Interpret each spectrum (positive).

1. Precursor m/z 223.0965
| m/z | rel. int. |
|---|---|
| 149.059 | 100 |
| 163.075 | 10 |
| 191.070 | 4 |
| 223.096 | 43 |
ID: Ion formula C12H15O4+; adduct and structure open. (p = 1.00). RT 311 s.
Peak formulas, by exact mass: m/z 149.059 C9H9O2+ (C3H6O2 lost); m/z 163.075 C10H11O2+ (C2H4O2 lost); m/z 191.070 C11H11O3+ (CH4O lost); m/z 223.096 C12H15O4+ precursor

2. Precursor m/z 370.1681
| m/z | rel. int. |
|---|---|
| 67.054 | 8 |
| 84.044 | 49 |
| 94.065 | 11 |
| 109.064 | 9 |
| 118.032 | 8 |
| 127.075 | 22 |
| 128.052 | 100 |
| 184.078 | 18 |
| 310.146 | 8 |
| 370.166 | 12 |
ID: Ion C18H28NO5S+, likely [M+H]+ of C18H27NO5S; structure open. (p = 0.84). RT 317 s.
Peak formulas, by exact mass: m/z 67.054 C5H7+; m/z 84.044 C4H6NO+; m/z 94.065 C6H8N+; m/z 109.064 C7H9O+; m/z 118.032 C4H8NOS+; m/z 127.075 C7H11O2+; m/z 128.052 C6H10NS+; m/z 184.078 C9H14NOS+; m/z 310.146 C16H24NO3S+ (C2H4O2 lost); m/z 370.166 C18H28NO5S+ precursor

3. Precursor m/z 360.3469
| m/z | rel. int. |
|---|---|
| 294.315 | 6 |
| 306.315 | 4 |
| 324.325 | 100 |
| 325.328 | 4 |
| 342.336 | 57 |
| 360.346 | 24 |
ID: Ion C21H46NO3+, likely [M+H]+ of C21H45NO3; structure open. (p = 0.98). RT 331 s.
Peak formulas, by exact mass: m/z 294.315 C20H40N+ (CH6O3 lost); m/z 324.325 C21H42NO+ (2 H2O lost); m/z 342.336 C21H44NO2+ (H2O lost); m/z 360.346 C21H46NO3+ precursor

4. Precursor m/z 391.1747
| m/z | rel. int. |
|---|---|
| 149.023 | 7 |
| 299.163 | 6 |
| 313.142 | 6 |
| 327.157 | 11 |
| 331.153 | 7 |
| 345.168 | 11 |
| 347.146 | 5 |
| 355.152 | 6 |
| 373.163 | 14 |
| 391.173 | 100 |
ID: Ion C21H27O7+, likely [M+H]+ of C21H26O7; structure open. (p = 0.84). RT 333 s.
Candidates for C21H26O7 [M+H]+, with the chance of each: COC1=CCC2CC3OC(=O)CC4(O)C(C)=C(OC)C(=O)C(C2(C)C1=O)C34C (in silico): 0.07; COC1=C(C)C2(O)CC(=O)OC3CC4C5CC5C(O)C(=O)C4(C)C(C1=O)C32C (in silico): 0.03; something else: 0.90
Peak formulas, by exact mass: m/z 149.023 C8H5O3+; m/z 299.163 C19H23O3+ (C2H4O4 lost); m/z 313.142 C19H21O4+ (C2H6O3 lost); m/z 327.157 C20H23O4+ (CH2O2 + H2O lost); m/z 331.153 C19H23O5+ (C2H4O2 lost); m/z 345.168 C20H25O5+ (CH2O2 lost); m/z 355.152 C21H23O5+ (2 H2O lost); m/z 373.163 C21H25O6+ (H2O lost); m/z 391.173 C21H27O7+ precursor

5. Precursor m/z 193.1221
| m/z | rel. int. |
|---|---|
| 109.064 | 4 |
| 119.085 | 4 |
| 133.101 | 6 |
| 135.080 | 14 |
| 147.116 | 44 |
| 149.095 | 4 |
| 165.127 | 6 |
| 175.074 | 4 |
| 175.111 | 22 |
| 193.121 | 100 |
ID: Ion formula C12H17O2+; adduct and structure open. (p = 1.00). RT 337 s.
Candidates for C12H18O3 [M+H-H2O]+, with the chance of each: Jasmonic acid, CCC=CCC1C(=O)CCC1CC(=O)O: 0.10; something else: 0.90
Peak formulas, by exact mass: m/z 109.064 C7H9O+ (C5H8O lost); m/z 119.085 C9H11+ (C3H6O2 lost); m/z 133.101 C10H13+ (C2H4O2 lost); m/z 135.080 C9H11O+ (C3H6O lost); m/z 147.116 C11H15+ (CH2O2 lost); m/z 149.095 C10H13O+ (C2H4O lost); m/z 165.127 C11H17O+ (CO lost); m/z 175.111 C12H15O+ (H2O lost); m/z 193.121 C12H17O2+ precursor

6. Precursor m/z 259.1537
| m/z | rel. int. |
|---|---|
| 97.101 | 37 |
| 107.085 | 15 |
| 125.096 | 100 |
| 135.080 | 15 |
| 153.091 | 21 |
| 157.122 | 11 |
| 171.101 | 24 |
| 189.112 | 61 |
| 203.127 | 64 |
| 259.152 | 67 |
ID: Ion C13H23O5+, likely [M+H]+ of C13H22O5; structure open. (p = 0.70). RT 338 s.
Peak formulas, by exact mass: m/z 97.101 C7H13+; m/z 107.085 C8H11+; m/z 125.096 C8H13O+; m/z 135.080 C9H11O+; m/z 153.091 C9H13O2+; m/z 157.122 C9H17O2+; m/z 171.101 C9H15O3+ (C4H8O2 lost); m/z 189.112 C9H17O4+ (C4H6O lost); m/z 203.127 C10H19O4+ (C3H4O lost); m/z 259.152 C13H23O5+ precursor

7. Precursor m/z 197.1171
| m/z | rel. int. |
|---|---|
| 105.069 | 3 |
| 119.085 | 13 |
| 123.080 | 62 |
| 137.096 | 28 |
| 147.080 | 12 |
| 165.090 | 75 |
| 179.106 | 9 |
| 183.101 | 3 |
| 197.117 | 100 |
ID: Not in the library, but it fragments like Methyl jasmonate (CCC=CCC1C(=O)CCC1CC(=O)OC) offset by -28.0313 = -C2H4. That gives C11H16O3 ([M+H]+). The scaffold is a hypothesis. RT 339 s.
Peak formulas, by exact mass: m/z 105.069 C8H9+ (C3H8O3 lost); m/z 119.085 C9H11+ (C2H6O3 lost); m/z 123.080 C8H11O+ (C3H6O2 lost); m/z 137.096 C9H13O+ (C2H4O2 lost); m/z 147.080 C10H11O+ (CH6O2 lost); m/z 165.090 C10H13O2+ (CH4O lost); m/z 179.106 C11H15O2+ (H2O lost); m/z 197.117 C11H17O3+ precursor

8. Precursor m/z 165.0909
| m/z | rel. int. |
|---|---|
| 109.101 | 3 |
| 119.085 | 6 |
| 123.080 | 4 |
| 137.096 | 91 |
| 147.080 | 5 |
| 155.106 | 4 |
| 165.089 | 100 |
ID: Ion formula C10H13O2+; adduct and structure open. (p = 1.00) Possibly an in-source product of scan 7. RT 341 s.
Peak formulas, by exact mass: m/z 119.085 C9H11+ (CH2O2 lost); m/z 123.080 C8H11O+ (C2H2O lost); m/z 137.096 C9H13O+ (CO lost); m/z 147.080 C10H11O+ (H2O lost); m/z 165.089 C10H13O2+ precursor

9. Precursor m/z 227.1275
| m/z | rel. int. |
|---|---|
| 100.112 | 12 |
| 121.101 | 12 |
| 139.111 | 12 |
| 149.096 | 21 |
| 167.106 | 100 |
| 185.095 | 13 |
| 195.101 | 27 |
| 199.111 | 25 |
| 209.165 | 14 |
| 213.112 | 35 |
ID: Ion C12H19O4+, likely [M+H]+ of C12H18O4; structure open. (p = 0.94). RT 343 s.
Peak formulas, by exact mass: m/z 121.101 C9H13+; m/z 139.111 C9H15O+ (C3H4O3 lost); m/z 149.096 C10H13O+ (C2H6O3 lost); m/z 167.106 C10H15O2+ (C2H4O2 lost); m/z 195.101 C11H15O3+ (CH4O lost); m/z 213.112 C11H17O4+ (CH2 lost)

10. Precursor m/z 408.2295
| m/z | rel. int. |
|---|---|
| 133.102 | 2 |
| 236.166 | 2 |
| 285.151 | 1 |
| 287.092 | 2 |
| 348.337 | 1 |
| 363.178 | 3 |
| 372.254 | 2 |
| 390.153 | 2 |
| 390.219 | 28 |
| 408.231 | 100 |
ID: No annotation. RT 358 s.

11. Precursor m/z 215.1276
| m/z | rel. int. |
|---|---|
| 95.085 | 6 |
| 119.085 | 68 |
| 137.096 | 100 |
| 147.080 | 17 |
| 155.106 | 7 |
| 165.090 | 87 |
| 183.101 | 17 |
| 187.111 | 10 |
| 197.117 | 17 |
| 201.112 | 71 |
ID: Ion C11H19O4+, likely [M+H]+ of C11H18O4; structure open. (p = 0.98). RT 359 s.
Candidates for C11H18O4 [M+H]+, with the chance of each: 3-cyclohexyl-4-methoxy-4-oxobutanoic acid, COC(=O)C(CC(=O)O)C1CCCCC1: 0.08; 2-(cyclohexylmethyl)-3-methoxy-3-oxopropanoic acid, COC(=O)C(CC1CCCCC1)C(=O)O: 0.04; something else: 0.88
Peak formulas, by exact mass: m/z 95.085 C7H11+; m/z 119.085 C9H11+ (C2H8O4 lost); m/z 137.096 C9H13O+ (C2H6O3 lost); m/z 147.080 C10H11O+ (CH8O3 lost); m/z 155.106 C9H15O2+ (C2H4O2 lost); m/z 165.090 C10H13O2+ (CH6O2 lost); m/z 183.101 C10H15O3+ (CH4O lost); m/z 197.117 C11H17O3+ (H2O lost); m/z 201.112 C10H17O4+ (CH2 lost)

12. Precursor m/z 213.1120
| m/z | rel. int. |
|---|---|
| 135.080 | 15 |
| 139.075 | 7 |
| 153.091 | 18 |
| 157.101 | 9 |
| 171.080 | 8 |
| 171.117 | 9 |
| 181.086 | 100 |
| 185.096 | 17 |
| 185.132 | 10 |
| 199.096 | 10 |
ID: Ion C11H17O4+, likely [M+H]+ of C11H16O4; structure open. (p = 0.95). RT 365 s.
Peak formulas, by exact mass: m/z 135.080 C9H11O+ (C2H6O3 lost); m/z 139.075 C8H11O2+ (C3H6O2 lost); m/z 153.091 C9H13O2+ (C2H4O2 lost); m/z 181.086 C10H13O3+ (CH4O lost); m/z 199.096 C10H15O4+ (CH2 lost)

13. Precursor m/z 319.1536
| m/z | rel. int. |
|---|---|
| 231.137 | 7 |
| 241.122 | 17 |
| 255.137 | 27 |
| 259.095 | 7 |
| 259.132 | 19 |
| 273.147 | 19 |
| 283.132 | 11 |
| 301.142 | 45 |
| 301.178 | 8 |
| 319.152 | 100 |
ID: Ion C18H23O5+, likely [M+H]+ of C18H22O5; structure open. (p = 0.87). RT 365 s.
Peak formulas, by exact mass: m/z 231.137 C15H19O2+ (C3H4O3 lost); m/z 241.122 C16H17O2+ (C2H6O3 lost); m/z 255.137 C17H19O2+ (CH2O2 + H2O lost); m/z 259.095 C15H15O4+ (C3H8O lost); m/z 259.132 C16H19O3+ (C2H4O2 lost); m/z 273.147 C17H21O3+ (CH2O2 lost); m/z 283.132 C18H19O3+ (2 H2O lost); m/z 301.142 C18H21O4+ (H2O lost); m/z 319.152 C18H23O5+ precursor

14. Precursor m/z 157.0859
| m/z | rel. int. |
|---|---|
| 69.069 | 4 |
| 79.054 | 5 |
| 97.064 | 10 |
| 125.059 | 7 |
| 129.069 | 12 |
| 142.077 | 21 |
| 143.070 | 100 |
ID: Ion formula C8H13O3+; adduct and structure open. (p = 1.00). RT 370 s.
Peak formulas, by exact mass: m/z 79.054 C6H7+ (C2H6O3 lost); m/z 97.064 C6H9O+ (C2H4O2 lost); m/z 125.059 C7H9O2+ (CH4O lost); m/z 143.070 C7H11O3+ (CH2 lost)

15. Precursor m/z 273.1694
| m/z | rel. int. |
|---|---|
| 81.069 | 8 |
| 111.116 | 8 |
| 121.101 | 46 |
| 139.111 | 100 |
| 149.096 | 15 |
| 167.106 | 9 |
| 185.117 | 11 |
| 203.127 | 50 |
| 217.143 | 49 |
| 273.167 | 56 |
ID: Ion C14H25O5+, likely [M+H]+ of C14H24O5; structure open. (p = 0.77). RT 382 s.
Candidates for C14H24O5 [M+H]+, with the chance of each: 10-[(E)-4-hydroxybut-2-enoxy]-10-oxodecanoic acid, O=C(O)CCCCCCCCC(=O)OCC=CCO: 0.10; something else: 0.90
Peak formulas, by exact mass: m/z 81.069 C6H9+; m/z 111.116 C8H15+; m/z 121.101 C9H13+; m/z 139.111 C9H15O+; m/z 149.096 C10H13O+; m/z 167.106 C10H15O2+; m/z 185.117 C10H17O3+ (C4H8O2 lost); m/z 203.127 C10H19O4+ (C4H6O lost); m/z 217.143 C11H21O4+ (C3H4O lost); m/z 273.167 C14H25O5+ precursor

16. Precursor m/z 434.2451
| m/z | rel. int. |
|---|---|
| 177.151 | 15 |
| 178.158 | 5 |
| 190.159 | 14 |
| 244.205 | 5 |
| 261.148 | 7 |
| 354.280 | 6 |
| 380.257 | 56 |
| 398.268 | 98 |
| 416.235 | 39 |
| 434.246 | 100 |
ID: No annotation. RT 383 s.

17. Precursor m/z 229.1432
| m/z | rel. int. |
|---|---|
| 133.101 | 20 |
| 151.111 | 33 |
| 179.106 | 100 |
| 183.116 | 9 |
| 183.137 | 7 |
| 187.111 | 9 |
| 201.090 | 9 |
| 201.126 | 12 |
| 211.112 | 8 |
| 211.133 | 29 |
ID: Ion C12H21O4+, likely [M+H]+ of C12H20O4; structure open. (p = 0.93). RT 388 s.
Peak formulas, by exact mass: m/z 133.101 C10H13+ (C2H8O4 lost); m/z 151.111 C10H15O+ (C2H6O3 lost); m/z 179.106 C11H15O2+ (CH6O2 lost); m/z 183.137 C11H19O2+ (CH2O2 lost); m/z 211.133 C12H19O3+ (H2O lost)

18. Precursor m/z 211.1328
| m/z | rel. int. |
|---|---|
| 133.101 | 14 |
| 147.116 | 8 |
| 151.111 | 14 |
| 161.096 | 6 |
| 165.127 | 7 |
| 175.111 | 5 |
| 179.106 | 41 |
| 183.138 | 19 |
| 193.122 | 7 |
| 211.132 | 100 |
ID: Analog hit: Methyl jasmonate | CCC=CCC1C(=O)CCC1CC(=O)OC | [M+H]+ | delta -14.0157 | -CH2. Formula C12H18O3, [M+H]+. Treat the relationship as a lead only. RT 389 s.
Peak formulas, by exact mass: m/z 133.101 C10H13+ (C2H6O3 lost); m/z 147.116 C11H15+ (CH2O2 + H2O lost); m/z 151.111 C10H15O+ (C2H4O2 lost); m/z 161.096 C11H13O+ (CH6O2 lost); m/z 165.127 C11H17O+ (CH2O2 lost); m/z 175.111 C12H15O+ (2 H2O lost); m/z 179.106 C11H15O2+ (CH4O lost); m/z 193.122 C12H17O2+ (H2O lost); m/z 211.132 C12H19O3+ precursor

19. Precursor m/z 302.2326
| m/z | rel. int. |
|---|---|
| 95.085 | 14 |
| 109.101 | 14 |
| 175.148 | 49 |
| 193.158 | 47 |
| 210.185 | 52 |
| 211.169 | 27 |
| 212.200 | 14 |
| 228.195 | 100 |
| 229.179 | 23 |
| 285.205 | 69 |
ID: Ion formula C16H32NO4+; adduct and structure open. (p = 0.93). RT 391 s.
Peak formulas, by exact mass: m/z 95.085 C7H11+; m/z 109.101 C8H13+; m/z 175.148 C13H19+; m/z 193.158 C13H21O+; m/z 210.185 C13H24NO+ (C3H8O3 lost); m/z 211.169 C13H23O2+ (C3H9NO2 lost); m/z 212.200 C13H26NO+ (C3H6O3 lost); m/z 228.195 C13H26NO2+ (C3H6O2 lost); m/z 229.179 C13H25O3+ (C3H7NO lost); m/z 285.205 C16H29O4+ (NH3 lost)

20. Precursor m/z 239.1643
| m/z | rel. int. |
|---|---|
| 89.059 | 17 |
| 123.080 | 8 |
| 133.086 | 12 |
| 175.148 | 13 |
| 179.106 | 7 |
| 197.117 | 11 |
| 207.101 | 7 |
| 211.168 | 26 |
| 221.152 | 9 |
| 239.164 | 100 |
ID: Ion C14H23O3+, likely [M+H]+ of C14H22O3; structure open. (p = 0.95). RT 402 s.
Peak formulas, by exact mass: m/z 123.080 C8H11O+; m/z 175.148 C13H19+ (CH2O2 + H2O lost); m/z 179.106 C11H15O2+ (C3H8O lost); m/z 211.168 C13H23O2+ (CO lost); m/z 221.152 C14H21O2+ (H2O lost); m/z 239.164 C14H23O3+ precursor

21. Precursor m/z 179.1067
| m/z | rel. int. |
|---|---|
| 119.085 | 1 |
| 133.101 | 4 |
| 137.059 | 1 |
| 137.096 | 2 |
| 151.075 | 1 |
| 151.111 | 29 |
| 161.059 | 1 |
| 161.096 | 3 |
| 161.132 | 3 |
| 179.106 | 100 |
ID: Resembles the [M+H]+ spectrum of Safranal (CC1=C(C=O)C(C)(C)CC=C1, m/z 151.1117); the precursor differs by +CO. That gives C11H14O2 ([M+H]+). The scaffold is a hypothesis. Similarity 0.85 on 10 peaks. RT 404 s.
Peak formulas, by exact mass: m/z 133.101 C10H13+ (CH2O2 lost); m/z 137.059 C8H9O2+ (C3H6 lost); m/z 137.096 C9H13O+ (C2H2O lost); m/z 151.075 C9H11O2+ (C2H4 lost); m/z 151.111 C10H15O+ (CO lost); m/z 161.096 C11H13O+ (H2O lost); m/z 179.106 C11H15O2+ precursor

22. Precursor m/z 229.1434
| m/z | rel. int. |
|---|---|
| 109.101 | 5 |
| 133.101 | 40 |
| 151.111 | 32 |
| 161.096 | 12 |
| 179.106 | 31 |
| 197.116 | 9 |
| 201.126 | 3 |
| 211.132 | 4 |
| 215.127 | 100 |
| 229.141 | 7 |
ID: Ion C12H21O4+, likely [M+H]+ of C12H20O4; structure open. (p = 0.98). RT 413 s.
Peak formulas, by exact mass: m/z 109.101 C8H13+; m/z 133.101 C10H13+ (C2H8O4 lost); m/z 151.111 C10H15O+ (C2H6O3 lost); m/z 161.096 C11H13O+ (CH8O3 lost); m/z 179.106 C11H15O2+ (CH6O2 lost); m/z 197.116 C11H17O3+ (CH4O lost); m/z 211.132 C12H19O3+ (H2O lost); m/z 215.127 C11H19O4+ (CH2 lost); m/z 229.141 C12H21O4+ precursor

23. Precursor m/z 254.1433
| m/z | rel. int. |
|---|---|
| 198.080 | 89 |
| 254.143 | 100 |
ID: Irgarol, CSc1nc(NC2CC2)nc(NC(C)(C)C)n1; C11H19N5S, [M+H]+. No standard was run. (p = 0.94). RT 417 s.
Candidates for C11H19N5S [M+H]+, with the chance of each: Irgarol, CSc1nc(NC2CC2)nc(NC(C)(C)C)n1: 0.94; something else: 0.06
Peak formulas, by exact mass: m/z 198.080 C7H12N5S+ (piece *Nc1nc(NC2CC2)nc(SC)n1); m/z 254.143 C11H20N5S+ precursor

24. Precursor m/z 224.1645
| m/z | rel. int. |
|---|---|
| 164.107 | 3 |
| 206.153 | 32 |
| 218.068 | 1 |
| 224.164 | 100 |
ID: Ion formula C13H22NO2+; adduct and structure open. (p = 1.00). RT 424 s.
Peak formulas, by exact mass: m/z 164.107 C10H14NO+ (C3H8O lost); m/z 206.153 C13H20NO+ (H2O lost); m/z 224.164 C13H22NO2+ precursor

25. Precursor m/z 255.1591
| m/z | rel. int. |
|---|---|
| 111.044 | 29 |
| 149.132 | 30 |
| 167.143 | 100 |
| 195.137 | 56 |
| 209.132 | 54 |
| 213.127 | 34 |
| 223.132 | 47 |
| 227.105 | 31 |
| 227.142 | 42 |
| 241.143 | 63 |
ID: Ion formula C14H23O4+; adduct and structure open. This ion alone may not settle the call. (p = 0.98). RT 435 s.
Peak formulas, by exact mass: m/z 111.044 C6H7O2+; m/z 149.132 C11H17+; m/z 167.143 C11H19O+ (C3H4O3 lost); m/z 195.137 C12H19O2+ (C2H4O2 lost); m/z 223.132 C13H19O3+ (CH4O lost); m/z 241.143 C13H21O4+ (CH2 lost)

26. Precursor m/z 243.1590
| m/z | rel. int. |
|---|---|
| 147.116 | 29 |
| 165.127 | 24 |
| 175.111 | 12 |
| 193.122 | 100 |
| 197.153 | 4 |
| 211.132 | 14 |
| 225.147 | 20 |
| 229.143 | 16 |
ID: Ion C13H23O4+, likely [M+H]+ of C13H22O4; structure open. (p = 0.98). RT 437 s.
Peak formulas, by exact mass: m/z 147.116 C11H15+ (C2H8O4 lost); m/z 165.127 C11H17O+ (C2H6O3 lost); m/z 175.111 C12H15O+ (CH8O3 lost); m/z 193.122 C12H17O2+ (CH6O2 lost); m/z 197.153 C12H21O2+ (CH2O2 lost); m/z 211.132 C12H19O3+ (CH4O lost); m/z 225.147 C13H21O3+ (H2O lost); m/z 229.143 C12H21O4+ (CH2 lost)

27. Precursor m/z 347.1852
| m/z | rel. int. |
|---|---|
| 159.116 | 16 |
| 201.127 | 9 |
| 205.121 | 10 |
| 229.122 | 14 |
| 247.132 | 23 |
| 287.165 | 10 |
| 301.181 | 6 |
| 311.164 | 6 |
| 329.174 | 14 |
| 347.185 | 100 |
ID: Ion formula C20H27O5+; adduct and structure open. (p = 0.99). RT 451 s.
Peak formulas, by exact mass: m/z 159.116 C12H15+; m/z 201.127 C14H17O+; m/z 205.121 C13H17O2+; m/z 229.122 C15H17O2+; m/z 247.132 C15H19O3+; m/z 329.174 C20H25O4+ (H2O lost); m/z 347.185 C20H27O5+ precursor

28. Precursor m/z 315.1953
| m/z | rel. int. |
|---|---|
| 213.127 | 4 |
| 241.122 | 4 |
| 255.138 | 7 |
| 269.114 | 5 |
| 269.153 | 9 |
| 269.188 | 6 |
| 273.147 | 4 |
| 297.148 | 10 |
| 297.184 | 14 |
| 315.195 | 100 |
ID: Ion formula C20H27O3+; adduct and structure open. (p = 1.00). RT 462 s.
Peak formulas, by exact mass: m/z 213.127 C15H17O+; m/z 241.122 C16H17O2+ (C4H10O lost); m/z 255.138 C17H19O2+ (C3H8O lost); m/z 269.153 C18H21O2+ (C2H6O lost); m/z 273.147 C17H21O3+ (C3H6 lost); m/z 297.184 C20H25O2+ (H2O lost); m/z 315.195 C20H27O3+ precursor

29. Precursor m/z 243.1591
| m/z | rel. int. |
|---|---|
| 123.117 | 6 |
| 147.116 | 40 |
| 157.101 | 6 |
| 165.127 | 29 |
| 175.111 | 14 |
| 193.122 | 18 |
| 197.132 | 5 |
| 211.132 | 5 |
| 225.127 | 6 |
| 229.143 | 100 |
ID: Tentative composition C13H23O4+. (p = 0.63). RT 465 s.
Peak formulas, by exact mass: m/z 123.117 C9H15+; m/z 147.116 C11H15+ (C2H8O4 lost); m/z 157.101 C12H13+ (CH10O4 lost); m/z 165.127 C11H17O+ (C2H6O3 lost); m/z 175.111 C12H15O+ (CH8O3 lost); m/z 193.122 C12H17O2+ (CH6O2 lost); m/z 211.132 C12H19O3+ (CH4O lost); m/z 229.143 C12H21O4+ (CH2 lost)

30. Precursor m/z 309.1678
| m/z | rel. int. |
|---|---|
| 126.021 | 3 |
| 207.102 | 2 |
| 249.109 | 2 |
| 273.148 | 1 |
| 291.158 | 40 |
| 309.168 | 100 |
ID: Unassigned. RT 479 s.

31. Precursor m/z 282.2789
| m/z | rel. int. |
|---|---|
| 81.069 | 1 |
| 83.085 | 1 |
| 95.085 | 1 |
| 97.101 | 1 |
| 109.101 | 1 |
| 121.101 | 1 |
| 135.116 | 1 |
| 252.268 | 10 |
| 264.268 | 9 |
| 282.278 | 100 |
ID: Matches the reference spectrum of SPB 18:1;O2: C18H37NO2, ion [M+H-H2O]+. Only the carbons, unsaturation and extra oxygens of the chain are known. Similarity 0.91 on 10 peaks. RT 515 s.
Peak formulas, by exact mass: m/z 81.069 C6H9+; m/z 83.085 C6H11+; m/z 95.085 C7H11+; m/z 97.101 C7H13+; m/z 109.101 C8H13+; m/z 121.101 C9H13+; m/z 135.116 C10H15+; m/z 252.268 C17H34N+ (CH2O lost); m/z 264.268 C18H34N+ (H2O lost); m/z 282.278 C18H36NO+ precursor

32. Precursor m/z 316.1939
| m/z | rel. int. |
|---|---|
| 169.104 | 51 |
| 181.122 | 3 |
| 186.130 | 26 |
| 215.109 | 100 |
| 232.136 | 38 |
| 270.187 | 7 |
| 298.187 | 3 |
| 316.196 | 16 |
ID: Ion C16H30NO3S+, likely [M+H]+ of C16H29NO3S; structure open. (p = 0.92). RT 532 s.
Peak formulas, by exact mass: m/z 169.104 C10H17S+; m/z 186.130 C10H20NS+; m/z 215.109 C11H19O2S+; m/z 232.136 C11H22NO2S+ (C5H8O lost); m/z 270.187 C15H28NOS+ (CH2O2 lost); m/z 316.196 C16H30NO3S+ precursor

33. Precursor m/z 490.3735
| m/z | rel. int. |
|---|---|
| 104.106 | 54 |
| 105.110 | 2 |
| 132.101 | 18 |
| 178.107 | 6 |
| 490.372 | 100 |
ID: Ion formula C26H52NO7+; adduct and structure open. (p = 0.99). RT 542 s.
Peak formulas, by exact mass: m/z 104.106 C5H14NO+; m/z 132.101 C6H14NO2+; m/z 178.107 C7H16NO4+; m/z 490.372 C26H52NO7+ precursor

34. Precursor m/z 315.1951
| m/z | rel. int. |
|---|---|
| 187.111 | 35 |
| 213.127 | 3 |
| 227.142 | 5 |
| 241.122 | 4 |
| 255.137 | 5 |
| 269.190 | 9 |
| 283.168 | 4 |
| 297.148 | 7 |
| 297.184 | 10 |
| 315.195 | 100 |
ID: Ion formula C20H27O3+; adduct and structure open. Class: Prenol lipids. (p = 1.00). RT 549 s.
Peak formulas, by exact mass: m/z 187.111 C13H15O+; m/z 213.127 C15H17O+; m/z 227.142 C16H19O+ (C4H8O2 lost); m/z 241.122 C16H17O2+ (C4H10O lost); m/z 255.137 C17H19O2+ (C3H8O lost); m/z 283.168 C19H23O2+ (CH4O lost); m/z 297.184 C20H25O2+ (H2O lost); m/z 315.195 C20H27O3+ precursor

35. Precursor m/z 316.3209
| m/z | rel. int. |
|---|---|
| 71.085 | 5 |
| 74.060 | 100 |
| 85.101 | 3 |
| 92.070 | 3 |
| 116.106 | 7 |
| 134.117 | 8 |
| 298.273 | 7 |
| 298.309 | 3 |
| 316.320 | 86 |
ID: Ion C19H42NO2+, likely [M+H]+ of C19H41NO2; structure open. (p = 0.95). RT 553 s.
Peak formulas, by exact mass: m/z 71.085 C5H11+; m/z 74.060 C3H8NO+; m/z 116.106 C6H14NO+; m/z 134.117 C6H16NO2+; m/z 316.320 C19H42NO2+ precursor

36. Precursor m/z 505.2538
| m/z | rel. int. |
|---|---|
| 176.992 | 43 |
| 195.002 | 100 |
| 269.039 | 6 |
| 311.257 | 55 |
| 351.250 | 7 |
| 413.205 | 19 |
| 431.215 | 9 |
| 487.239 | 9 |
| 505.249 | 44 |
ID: Lipid LPG 16:1 (C22H43O9P, [M+Na]+); chains and positions are not fixed. (p = 0.99). RT 602 s.
Peak formulas, by exact mass: m/z 176.992 C3H7NaO5P+; m/z 195.002 C3H9NaO6P+; m/z 269.039 C6H15NaO8P+; m/z 311.257 C19H35O3+; m/z 413.205 C19H35NaO6P+ (C3H8O3 lost); m/z 431.215 C19H37NaO7P+ (C3H6O2 lost); m/z 505.249 C22H43NaO9P+ precursor

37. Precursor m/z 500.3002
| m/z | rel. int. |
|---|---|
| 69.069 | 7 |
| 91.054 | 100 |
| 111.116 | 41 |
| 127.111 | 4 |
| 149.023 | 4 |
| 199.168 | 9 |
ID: Ion C29H42NO6+, likely [M+NH4]+ of C29H38O6; structure open. (p = 0.93). RT 624 s.
Peak formulas, by exact mass: m/z 69.069 C5H9+; m/z 91.054 C7H7+; m/z 111.116 C8H15+; m/z 127.111 C8H15O+; m/z 149.023 C8H5O3+; m/z 199.168 C12H23O2+

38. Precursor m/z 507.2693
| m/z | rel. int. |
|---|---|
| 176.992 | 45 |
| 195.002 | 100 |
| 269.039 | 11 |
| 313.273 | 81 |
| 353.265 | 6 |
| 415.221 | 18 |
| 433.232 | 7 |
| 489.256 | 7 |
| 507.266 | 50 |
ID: Lipid LPG 16:0 (C22H45O9P, [M+Na]+); chains and positions are not fixed. (p = 0.93). RT 628 s.
Peak formulas, by exact mass: m/z 176.992 C3H7NaO5P+; m/z 195.002 C3H9NaO6P+; m/z 269.039 C6H15NaO8P+; m/z 313.273 C19H37O3+; m/z 353.265 C19H38NaO4+; m/z 415.221 C19H37NaO6P+ (C3H8O3 lost); m/z 433.232 C19H39NaO7P+ (C3H6O2 lost); m/z 489.256 C22H43NaO8P+ (H2O lost); m/z 507.266 C22H45NaO9P+ precursor

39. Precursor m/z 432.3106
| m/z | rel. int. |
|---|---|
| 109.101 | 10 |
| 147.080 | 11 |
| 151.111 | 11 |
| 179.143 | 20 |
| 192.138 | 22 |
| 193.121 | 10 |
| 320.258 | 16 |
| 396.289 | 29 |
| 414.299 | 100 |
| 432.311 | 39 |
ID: Ion formula C26H42NO4+; adduct and structure open. (p = 0.99). RT 633 s.
Peak formulas, by exact mass: m/z 109.101 C8H13+; m/z 147.080 C10H11O+; m/z 151.111 C10H15O+; m/z 179.143 C12H19O+; m/z 192.138 C12H18NO+; m/z 193.121 C12H17O2+; m/z 396.289 C26H38NO2+ (2 H2O lost); m/z 414.299 C26H40NO3+ (H2O lost); m/z 432.311 C26H42NO4+ precursor

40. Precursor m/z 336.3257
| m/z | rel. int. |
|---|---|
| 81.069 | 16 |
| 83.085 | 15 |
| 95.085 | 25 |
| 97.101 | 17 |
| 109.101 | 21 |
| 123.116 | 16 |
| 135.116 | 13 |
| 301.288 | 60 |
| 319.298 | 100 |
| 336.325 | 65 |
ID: Ion formula C22H42NO+; adduct and structure open. (p = 0.98). RT 675 s.
Peak formulas, by exact mass: m/z 81.069 C6H9+; m/z 83.085 C6H11+; m/z 95.085 C7H11+; m/z 97.101 C7H13+; m/z 109.101 C8H13+; m/z 123.116 C9H15+; m/z 135.116 C10H15+; m/z 301.288 C22H37+ (H2O + NH3 lost); m/z 319.298 C22H39O+ (NH3 lost); m/z 336.325 C22H42NO+ precursor

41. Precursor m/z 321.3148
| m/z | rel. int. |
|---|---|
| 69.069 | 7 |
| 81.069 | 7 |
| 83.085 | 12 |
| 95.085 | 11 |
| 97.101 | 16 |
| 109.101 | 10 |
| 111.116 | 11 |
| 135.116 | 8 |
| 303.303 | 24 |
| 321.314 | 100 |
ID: Ion formula C22H41O+; adduct and structure open. Class: Fatty Acyls. (p = 1.00). RT 692 s.
Peak formulas, by exact mass: m/z 69.069 C5H9+; m/z 81.069 C6H9+; m/z 83.085 C6H11+; m/z 95.085 C7H11+; m/z 97.101 C7H13+; m/z 109.101 C8H13+; m/z 111.116 C8H15+; m/z 135.116 C10H15+; m/z 303.303 C22H39+ (H2O lost); m/z 321.314 C22H41O+ precursor

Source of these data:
Source given for the study: environmental samples
Mass spectrometer: LTQ Orbitrap Elite
Study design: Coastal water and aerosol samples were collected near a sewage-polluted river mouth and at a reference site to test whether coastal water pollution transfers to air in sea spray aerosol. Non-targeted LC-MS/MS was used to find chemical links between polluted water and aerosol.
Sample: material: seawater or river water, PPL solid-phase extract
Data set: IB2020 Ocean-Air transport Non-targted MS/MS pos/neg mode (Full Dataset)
